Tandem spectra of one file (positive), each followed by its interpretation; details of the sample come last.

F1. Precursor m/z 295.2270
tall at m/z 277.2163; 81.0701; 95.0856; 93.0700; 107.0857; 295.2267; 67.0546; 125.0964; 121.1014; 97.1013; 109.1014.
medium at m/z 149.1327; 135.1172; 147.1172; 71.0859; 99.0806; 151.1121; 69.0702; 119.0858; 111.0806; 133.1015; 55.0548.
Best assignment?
Ion formula C18H31O3+; adduct and structure open. Retention time: 4.2 min.
Assigned peaks: 295.2267 = C18H31O3+ (precursor); 277.2163 = C18H29O2+; 151.1121 = C10H15O+; 149.1327 = C11H17+; 147.1172 = C11H15+; 135.1172 = C10H15+; 133.1015 = C10H13+; 125.0964 = C8H13O+; 121.1014 = C9H13+; 119.0858 = C9H11+; 111.0806 = C7H11O+; 109.1014 = C8H13+; 107.0857 = C8H11+; 99.0806 = C6H11O+; 97.1013 = C7H13+; 95.0856 = C7H11+; 93.0700 = C7H9+; 81.0701 = C6H9+; 71.0859 = C5H11+; 69.0702 = C5H9+; 67.0546 = C5H7+; 55.0548 = C4H7+

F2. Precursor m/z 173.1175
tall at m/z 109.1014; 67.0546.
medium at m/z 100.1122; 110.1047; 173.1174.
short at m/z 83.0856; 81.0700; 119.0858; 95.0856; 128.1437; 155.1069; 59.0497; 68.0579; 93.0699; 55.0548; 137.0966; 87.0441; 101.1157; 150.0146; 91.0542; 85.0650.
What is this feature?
Ion C9H17O3+, likely [M+H]+ of C9H16O3; structure open. Retention time: 4.2 min.
Assigned peaks: 173.1174 = C9H17O3+ (precursor); 155.1069 = C9H15O2+; 137.0966 = C9H13O+; 119.0858 = C9H11+; 109.1014 = C8H13+; 95.0856 = C7H11+; 93.0699 = C7H9+; 83.0856 = C6H11+; 81.0700 = C6H9+; 67.0546 = C5H7+; 59.0497 = C3H7O+; 55.0548 = C4H7+

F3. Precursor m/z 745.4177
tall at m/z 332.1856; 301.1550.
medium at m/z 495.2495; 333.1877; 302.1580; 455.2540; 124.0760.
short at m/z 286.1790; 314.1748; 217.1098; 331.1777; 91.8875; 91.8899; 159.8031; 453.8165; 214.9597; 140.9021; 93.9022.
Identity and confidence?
No confident match or formula. Retention time: 4.3 min.

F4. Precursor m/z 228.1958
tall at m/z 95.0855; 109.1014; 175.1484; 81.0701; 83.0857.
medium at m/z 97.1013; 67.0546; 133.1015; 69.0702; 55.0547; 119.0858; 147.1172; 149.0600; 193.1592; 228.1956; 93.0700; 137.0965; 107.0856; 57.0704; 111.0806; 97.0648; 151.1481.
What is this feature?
Ion formula C13H26NO2+; adduct and structure open. Likely class: Fatty Acyls. Retention time: 4.3 min.
Assigned peaks: 228.1956 = C13H26NO2+ (precursor); 193.1592 = C13H21O+; 175.1484 = C13H19+; 151.1481 = C11H19+; 147.1172 = C11H15+; 133.1015 = C10H13+; 119.0858 = C9H11+; 111.0806 = C7H11O+; 109.1014 = C8H13+; 107.0856 = C8H11+; 97.1013 = C7H13+; 97.0648 = C6H9O+; 95.0855 = C7H11+; 93.0700 = C7H9+; 83.0857 = C6H11+; 81.0701 = C6H9+; 69.0702 = C5H9+; 67.0546 = C5H7+; 57.0704 = C4H9+; 55.0547 = C4H7+

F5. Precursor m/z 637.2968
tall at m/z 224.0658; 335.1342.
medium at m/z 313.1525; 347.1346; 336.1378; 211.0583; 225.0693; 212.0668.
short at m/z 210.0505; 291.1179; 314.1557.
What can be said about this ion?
Unknown. Retention time: 4.5 min.

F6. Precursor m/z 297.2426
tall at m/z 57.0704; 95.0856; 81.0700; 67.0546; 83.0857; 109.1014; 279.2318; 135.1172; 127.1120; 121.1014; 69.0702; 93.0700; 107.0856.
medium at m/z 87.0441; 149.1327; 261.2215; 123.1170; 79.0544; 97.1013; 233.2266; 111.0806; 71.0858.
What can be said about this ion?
Ion formula C18H33O3+; adduct and structure open. Retention time: 4.5 min.
Assigned peaks: 279.2318 = C18H31O2+; 261.2215 = C18H29O+; 233.2266 = C17H29+; 149.1327 = C11H17+; 135.1172 = C10H15+; 127.1120 = C8H15O+; 123.1170 = C9H15+; 121.1014 = C9H13+; 111.0806 = C7H11O+; 109.1014 = C8H13+; 107.0856 = C8H11+; 97.1013 = C7H13+; 95.0856 = C7H11+; 93.0700 = C7H9+; 87.0441 = C4H7O2+; 83.0857 = C6H11+; 81.0700 = C6H9+; 79.0544 = C6H7+; 71.0858 = C5H11+; 69.0702 = C5H9+; 67.0546 = C5H7+; 57.0704 = C4H9+

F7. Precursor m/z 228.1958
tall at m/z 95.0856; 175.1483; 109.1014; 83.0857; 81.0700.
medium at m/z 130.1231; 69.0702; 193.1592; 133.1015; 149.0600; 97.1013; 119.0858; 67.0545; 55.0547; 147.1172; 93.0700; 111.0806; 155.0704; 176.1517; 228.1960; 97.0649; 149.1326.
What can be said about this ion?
Ion formula C13H26NO2+; adduct and structure open. Likely class: Fatty Acyls. Retention time: 4.5 min.
Assigned peaks: 228.1960 = C13H26NO2+ (precursor); 193.1592 = C13H21O+; 175.1483 = C13H19+; 149.1326 = C11H17+; 147.1172 = C11H15+; 133.1015 = C10H13+; 130.1231 = C7H16NO+; 119.0858 = C9H11+; 111.0806 = C7H11O+; 109.1014 = C8H13+; 97.1013 = C7H13+; 97.0649 = C6H9O+; 95.0856 = C7H11+; 93.0700 = C7H9+; 83.0857 = C6H11+; 81.0700 = C6H9+; 69.0702 = C5H9+; 67.0545 = C5H7+; 55.0547 = C4H7+

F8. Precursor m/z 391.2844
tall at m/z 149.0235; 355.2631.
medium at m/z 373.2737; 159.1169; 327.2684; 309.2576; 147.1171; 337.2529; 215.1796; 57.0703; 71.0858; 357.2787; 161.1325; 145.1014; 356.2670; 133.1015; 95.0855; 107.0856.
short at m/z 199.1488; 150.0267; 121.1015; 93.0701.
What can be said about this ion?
Ion formula C24H39O4+; adduct and structure open. Likely class: Steroids and steroid derivatives. Retention time: 4.6 min.
Assigned peaks: 373.2737 = C24H37O3+; 355.2631 = C24H35O2+; 337.2529 = C24H33O+; 327.2684 = C23H35O+; 309.2576 = C23H33+; 215.1796 = C16H23+; 199.1488 = C15H19+; 161.1325 = C12H17+; 159.1169 = C12H15+; 149.0235 = C8H5O3+; 147.1171 = C11H15+; 145.1014 = C11H13+; 133.1015 = C10H13+; 121.1015 = C9H13+; 107.0856 = C8H11+; 95.0855 = C7H11+; 93.0701 = C7H9+; 71.0858 = C5H11+; 57.0703 = C4H9+

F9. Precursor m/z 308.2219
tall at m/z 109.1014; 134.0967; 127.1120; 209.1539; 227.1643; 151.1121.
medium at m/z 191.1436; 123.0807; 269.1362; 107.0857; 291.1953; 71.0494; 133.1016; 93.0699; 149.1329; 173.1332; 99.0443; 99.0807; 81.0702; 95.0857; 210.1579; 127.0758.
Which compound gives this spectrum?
Ion formula C18H30NO3+; adduct and structure open. Retention time: 4.6 min.
Assigned peaks: 291.1953 = C18H27O3+; 227.1643 = C13H23O3+; 209.1539 = C13H21O2+; 191.1436 = C13H19O+; 173.1332 = C13H17+; 151.1121 = C10H15O+; 149.1329 = C11H17+; 134.0967 = C9H12N+; 133.1016 = C10H13+; 127.1120 = C8H15O+; 127.0758 = C7H11O2+; 123.0807 = C8H11O+; 109.1014 = C8H13+; 107.0857 = C8H11+; 99.0807 = C6H11O+; 99.0443 = C5H7O2+; 95.0857 = C7H11+; 93.0699 = C7H9+; 81.0702 = C6H9+; 71.0494 = C4H7O+

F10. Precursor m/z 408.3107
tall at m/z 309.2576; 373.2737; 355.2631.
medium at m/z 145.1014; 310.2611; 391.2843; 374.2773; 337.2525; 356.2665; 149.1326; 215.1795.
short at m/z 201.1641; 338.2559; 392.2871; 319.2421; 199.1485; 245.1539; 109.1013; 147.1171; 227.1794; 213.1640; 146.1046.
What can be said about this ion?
Tentative: 12-Ketolithocholic acid (C24H38O4, [M+NH4]+), CC(CCC(=O)O)C1CCC2C3CCC4CC(O)CCC4(C)C3CC(=O)C12C, or a close isomer. Belongs to Lipids and lipid-like molecules / Steroids and steroid derivatives. Retention time: 4.7 min.
Assigned peaks: 391.2843 = C24H39O4+; 373.2737 = C24H37O3+; 355.2631 = C24H35O2+; 337.2525 = C24H33O+; 309.2576 = C23H33+; 215.1795 = C16H23+; 213.1640 = C16H21+; 201.1641 = C15H21+; 199.1485 = C15H19+; 149.1326 = C11H17+; 147.1171 = C11H15+; 145.1014 = C11H13+; 109.1013 = C8H13+

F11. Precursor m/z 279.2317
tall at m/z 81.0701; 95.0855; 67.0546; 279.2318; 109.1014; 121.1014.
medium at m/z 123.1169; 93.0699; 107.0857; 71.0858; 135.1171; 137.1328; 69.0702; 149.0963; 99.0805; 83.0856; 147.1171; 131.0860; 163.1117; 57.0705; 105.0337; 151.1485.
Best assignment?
Ion formula C18H31O2+; adduct and structure open. Likely class: Fatty Acyls. Retention time: 4.7 min.
Assigned peaks: 279.2318 = C18H31O2+ (precursor); 163.1117 = C11H15O+; 151.1485 = C11H19+; 149.0963 = C10H13O+; 147.1171 = C11H15+; 137.1328 = C10H17+; 135.1171 = C10H15+; 131.0860 = C10H11+; 123.1169 = C9H15+; 121.1014 = C9H13+; 109.1014 = C8H13+; 107.0857 = C8H11+; 105.0337 = C7H5O+; 99.0805 = C6H11O+; 95.0855 = C7H11+; 93.0699 = C7H9+; 83.0856 = C6H11+; 81.0701 = C6H9+; 71.0858 = C5H11+; 69.0702 = C5H9+; 67.0546 = C5H7+; 57.0705 = C4H9+

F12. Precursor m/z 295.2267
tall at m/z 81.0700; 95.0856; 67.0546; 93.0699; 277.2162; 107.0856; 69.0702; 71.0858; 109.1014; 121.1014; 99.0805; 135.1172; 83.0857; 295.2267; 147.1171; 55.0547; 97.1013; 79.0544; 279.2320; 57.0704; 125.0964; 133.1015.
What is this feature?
Ion formula C18H31O3+; adduct and structure open. Retention time: 4.9 min.
Assigned peaks: 295.2267 = C18H31O3+ (precursor); 277.2162 = C18H29O2+; 147.1171 = C11H15+; 135.1172 = C10H15+; 133.1015 = C10H13+; 125.0964 = C8H13O+; 121.1014 = C9H13+; 109.1014 = C8H13+; 107.0856 = C8H11+; 99.0805 = C6H11O+; 97.1013 = C7H13+; 95.0856 = C7H11+; 93.0699 = C7H9+; 83.0857 = C6H11+; 81.0700 = C6H9+; 79.0544 = C6H7+; 71.0858 = C5H11+; 69.0702 = C5H9+; 67.0546 = C5H7+; 57.0704 = C4H9+; 55.0547 = C4H7+

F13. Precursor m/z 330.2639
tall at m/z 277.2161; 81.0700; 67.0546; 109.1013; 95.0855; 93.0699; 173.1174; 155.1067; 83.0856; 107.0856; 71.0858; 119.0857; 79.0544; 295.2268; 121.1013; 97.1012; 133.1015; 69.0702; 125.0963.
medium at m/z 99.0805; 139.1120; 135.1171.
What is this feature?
Ion C18H36NO4+, likely [M+NH4]+ of C18H32O4; structure open. Retention time: 4.9 min.
Assigned peaks: 295.2268 = C18H31O3+; 277.2161 = C18H29O2+; 173.1174 = C9H17O3+; 155.1067 = C9H15O2+; 139.1120 = C9H15O+; 135.1171 = C10H15+; 133.1015 = C10H13+; 125.0963 = C8H13O+; 121.1013 = C9H13+; 119.0857 = C9H11+; 109.1013 = C8H13+; 107.0856 = C8H11+; 99.0805 = C6H11O+; 97.1012 = C7H13+; 95.0855 = C7H11+; 93.0699 = C7H9+; 83.0856 = C6H11+; 81.0700 = C6H9+; 79.0544 = C6H7+; 71.0858 = C5H11+; 69.0702 = C5H9+; 67.0546 = C5H7+

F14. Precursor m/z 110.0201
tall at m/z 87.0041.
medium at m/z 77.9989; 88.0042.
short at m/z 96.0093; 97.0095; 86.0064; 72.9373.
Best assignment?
Unassigned. Retention time: 5.1 min.

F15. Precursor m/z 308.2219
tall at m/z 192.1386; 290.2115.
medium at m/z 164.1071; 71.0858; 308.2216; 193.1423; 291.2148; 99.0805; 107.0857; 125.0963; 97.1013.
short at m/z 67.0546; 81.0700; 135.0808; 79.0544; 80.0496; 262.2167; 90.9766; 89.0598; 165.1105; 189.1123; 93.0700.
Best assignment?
Ion C18H30NO3+, likely [M+H]+ of C18H29NO3; structure open. Retention time: 5.2 min.
Assigned peaks: 308.2216 = C18H30NO3+ (precursor); 290.2115 = C18H28NO2+; 262.2167 = C17H28NO+; 192.1386 = C12H18NO+; 164.1071 = C10H14NO+; 135.0808 = C9H11O+; 125.0963 = C8H13O+; 107.0857 = C8H11+; 99.0805 = C6H11O+; 97.1013 = C7H13+; 81.0700 = C6H9+; 80.0496 = C5H6N+; 79.0544 = C6H7+; 71.0858 = C5H11+; 67.0546 = C5H7+

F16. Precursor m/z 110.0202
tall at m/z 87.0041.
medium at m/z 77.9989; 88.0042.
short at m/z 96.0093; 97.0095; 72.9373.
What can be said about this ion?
Not annotated. Retention time: 5.3 min.

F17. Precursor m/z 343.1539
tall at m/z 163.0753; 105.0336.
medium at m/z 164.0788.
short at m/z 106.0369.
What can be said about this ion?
Ion formula C20H23O5+; adduct and structure open. Likely class: Benzene and substituted derivatives. Retention time: 5.5 min.
Assigned peaks: 163.0753 = C10H11O2+; 105.0336 = C7H5O+

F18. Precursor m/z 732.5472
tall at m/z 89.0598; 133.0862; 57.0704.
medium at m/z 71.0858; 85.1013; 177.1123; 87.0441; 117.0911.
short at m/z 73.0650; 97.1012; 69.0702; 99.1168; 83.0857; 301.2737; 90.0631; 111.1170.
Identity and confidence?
Ion C36H78NO13+, likely [M+NH4]+ of C36H74O13; structure open. Likely class: Organooxygen compounds. Retention time: 5.5 min.
Ranked candidates for C36H74O13 [M+NH4]+: CCCCCCCCCCCCOCCOCCOCCOCCOCCOCCOCCOCCOCCOCCOCCOCCO 0.46; other 0.54
Assigned peaks: 177.1123 = C8H17O4+; 133.0862 = C6H13O3+; 117.0911 = C6H13O2+; 97.1012 = C7H13+; 89.0598 = C4H9O2+; 87.0441 = C4H7O2+; 85.1013 = C6H13+; 73.0650 = C4H9O+; 71.0858 = C5H11+; 57.0704 = C4H9+

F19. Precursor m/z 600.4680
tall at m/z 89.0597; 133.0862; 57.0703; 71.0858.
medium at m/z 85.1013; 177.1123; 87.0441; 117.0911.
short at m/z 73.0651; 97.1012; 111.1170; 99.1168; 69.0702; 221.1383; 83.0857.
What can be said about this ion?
[M+NH4]+ of Polidocanol (C30H62O10); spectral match. CCCCCCCCCCCCOCCOCCOCCOCCOCCOCCOCCOCCOCCO Chain isomers are possible. Compound class: Organic oxygen compounds > Organooxygen compounds. Retention time: 5.6 min.
Assigned peaks: 221.1383 = C10H21O5+; 177.1123 = C8H17O4+; 133.0862 = C6H13O3+; 117.0911 = C6H13O2+; 111.1170 = C8H15+; 99.1168 = C7H15+; 97.1012 = C7H13+; 89.0597 = C4H9O2+; 87.0441 = C4H7O2+; 85.1013 = C6H13+; 83.0857 = C6H11+; 73.0651 = C4H9O+; 71.0858 = C5H11+; 69.0702 = C5H9+; 57.0703 = C4H9+

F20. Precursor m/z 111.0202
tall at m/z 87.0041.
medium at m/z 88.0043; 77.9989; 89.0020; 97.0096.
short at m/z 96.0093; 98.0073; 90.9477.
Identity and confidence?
Unassigned. Retention time: 5.6 min.

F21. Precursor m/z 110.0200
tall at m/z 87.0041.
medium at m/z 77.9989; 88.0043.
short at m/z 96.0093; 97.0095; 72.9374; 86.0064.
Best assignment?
Not annotated. Retention time: 5.7 min.

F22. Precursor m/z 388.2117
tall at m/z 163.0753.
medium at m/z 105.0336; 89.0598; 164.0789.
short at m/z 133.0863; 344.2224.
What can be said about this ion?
Ion C22H30NO5+, likely [M+NH4]+ of C22H26O5; structure open. Retention time: 5.7 min.
Assigned peaks: 344.2224 = C21H30NO3+; 163.0753 = C10H11O2+; 105.0336 = C7H5O+

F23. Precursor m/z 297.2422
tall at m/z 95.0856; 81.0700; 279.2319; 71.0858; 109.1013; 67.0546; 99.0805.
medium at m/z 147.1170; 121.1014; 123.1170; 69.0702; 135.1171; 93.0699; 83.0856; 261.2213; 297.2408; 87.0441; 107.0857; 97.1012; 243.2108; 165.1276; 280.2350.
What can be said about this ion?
Ion formula C18H33O3+; adduct and structure open. Retention time: 5.8 min.
Assigned peaks: 297.2408 = C18H33O3+ (precursor); 279.2319 = C18H31O2+; 261.2213 = C18H29O+; 243.2108 = C18H27+; 165.1276 = C11H17O+; 147.1170 = C11H15+; 135.1171 = C10H15+; 123.1170 = C9H15+; 121.1014 = C9H13+; 109.1013 = C8H13+; 107.0857 = C8H11+; 99.0805 = C6H11O+; 97.1012 = C7H13+; 95.0856 = C7H11+; 93.0699 = C7H9+; 87.0441 = C4H7O2+; 83.0856 = C6H11+; 81.0700 = C6H9+; 71.0858 = C5H11+; 69.0702 = C5H9+; 67.0546 = C5H7+

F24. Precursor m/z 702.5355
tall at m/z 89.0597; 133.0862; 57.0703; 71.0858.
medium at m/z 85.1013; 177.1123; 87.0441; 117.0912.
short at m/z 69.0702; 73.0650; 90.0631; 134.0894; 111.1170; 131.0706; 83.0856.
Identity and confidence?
Ion C35H76NO12+, likely [M+NH4]+ of C35H72O12; structure open. Likely class: Organooxygen compounds. Retention time: 5.8 min.
Ranked candidates for C35H72O12 [M+NH4]+: CCCCCCCCCCCCCOCCOCCOCCOCCOCCOCCOCCOCCOCCOCCOCCO 0.30; CC(C)CCCCCCCCCCOCCOCCOCCOCCOCCOCCOCCOCCOCCOCCOCCO 0.08; other 0.62
Assigned peaks: 177.1123 = C8H17O4+; 133.0862 = C6H13O3+; 117.0912 = C6H13O2+; 89.0597 = C4H9O2+; 87.0441 = C4H7O2+; 85.1013 = C6H13+; 73.0650 = C4H9O+; 71.0858 = C5H11+; 69.0702 = C5H9+; 57.0703 = C4H9+

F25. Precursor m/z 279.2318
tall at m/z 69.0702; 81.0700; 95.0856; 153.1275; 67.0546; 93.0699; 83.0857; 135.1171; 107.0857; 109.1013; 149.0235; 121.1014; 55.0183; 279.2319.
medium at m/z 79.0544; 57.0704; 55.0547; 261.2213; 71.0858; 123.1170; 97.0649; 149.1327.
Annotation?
Ion formula C18H31O2+; adduct and structure open. Likely class: Fatty Acyls. Retention time: 5.9 min.
Assigned peaks: 279.2319 = C18H31O2+ (precursor); 261.2213 = C18H29O+; 153.1275 = C10H17O+; 149.1327 = C11H17+; 135.1171 = C10H15+; 123.1170 = C9H15+; 121.1014 = C9H13+; 109.1013 = C8H13+; 107.0857 = C8H11+; 97.0649 = C6H9O+; 95.0856 = C7H11+; 93.0699 = C7H9+; 83.0857 = C6H11+; 81.0700 = C6H9+; 79.0544 = C6H7+; 71.0858 = C5H11+; 69.0702 = C5H9+; 67.0546 = C5H7+; 57.0704 = C4H9+; 55.0547 = C4H7+; 55.0183 = C3H3O+

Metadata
Organism: Homo sapiens
Instrument: Q Exactive
Study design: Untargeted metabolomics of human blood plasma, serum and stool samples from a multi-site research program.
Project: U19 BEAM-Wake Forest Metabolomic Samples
Keywords: Serum, Plasma, Fecal
Accession: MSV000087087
